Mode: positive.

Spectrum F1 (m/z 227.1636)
69.0706:8[C5H9+ (C8H14O3 lost)] 71.0499:21[C4H7O+ (C9H16O2 lost)] 93.0703:10[C7H9+ (C6H14O3 lost)] 95.0860:8[C7H11+ (C6H12O3 lost)] 99.0444:10[C5H7O2+ (C8H16O lost)] 99.0807:11[C6H11O+ (C7H12O2 lost)] 107.0857:11[C8H11+ (C5H12O3 lost)] 109.1015:100[C8H13+ (C5H10O3 lost)] 121.1013:9[C9H13+ (C4H10O3 lost)] 123.0805:33[C8H11O+ (C5H12O2 lost)] 125.0961:12[C8H13O+ (C5H10O2 lost)] 127.1117:41[C8H15O+ (C5H8O2 lost)] 133.1012:11[C10H13+ (C3H10O3 lost)] 149.1324:14[C11H17+ (C2H6O3 lost)] 151.1117:29[C10H15O+ (C3H8O2 lost)] 173.1325:7[C13H17+ (3 H2O lost)] 191.1429:10[C13H19O+ (2 H2O lost)] 209.1534:23[C13H21O2+ (H2O lost)]
Assignment: The ion is C13H23O3+. (p = 1.00). Retention time: 106 s.

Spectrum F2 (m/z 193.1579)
67.0547:11[C5H7+ (C8H14O lost)] 81.0703:26[C6H9+ (C7H12O lost)] 83.0493:23[C5H7O+ (C8H14 lost)] 93.0701:27[C7H9+ (C6H12O lost)] 95.0858:48[C7H11+ (C6H10O lost)] 105.0699:27[C8H9+ (C5H12O lost)] 107.0854:56[C8H11+ (C5H10O lost)] 109.1011:64[C8H13+ (C5H8O lost)] 119.0852:55[C9H11+ (C4H10O lost)] 121.1008:27[C9H13+ (C4H8O lost)] 123.0800:23[C8H11O+ (C5H10 lost)] 133.1006:60[C10H13+ (C3H8O lost)] 135.0799:31[C9H11O+ (C4H10 lost)] 135.1164:100[C10H15+ (C3H6O lost)] 137.0954:29 151.1476:18 175.1475:56 193.1579:94[C13H21O+ precursor]
Assignment: The ion is C13H21O+. (p = 0.93). Retention time: 114 s.
Candidates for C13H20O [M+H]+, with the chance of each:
- Ionone, CC(=O)C=CC1C(C)=CCCC1(C)C: 0.10
- beta-ionone, CC(=O)C=CC1=C(C)CCCC1(C)C: 0.09
- Myrac aldehyde, CC(C)=CCCC1=CCC(C=O)CC1: 0.04
- something else: 0.77

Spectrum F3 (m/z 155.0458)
72.9375:12 90.9477:4 98.9840:100[H4O4P+ (C4H8 lost)] 113.9633:13 116.9943:1 127.0148:7 131.9734:6
Assignment: Best structure, with high confidence: Diethyl hydrogen phosphate, CCOP(=O)(O)OCC (C4H11O4P, [M+H]+). (p = 0.90). Retention time: 117 s.
Candidates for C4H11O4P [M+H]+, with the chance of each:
- Diethyl hydrogen phosphate, CCOP(=O)(O)OCC: 0.90
- something else: 0.10

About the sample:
Sample origin: Astrotrichilia valiandra
Mass spectrometer: Q Exactive
Material: leaves
Extract: ethyl acetate (100%)
Method: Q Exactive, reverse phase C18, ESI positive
Project: sdiv ecometabolomics toydataset
Keywords: ecometabolomics
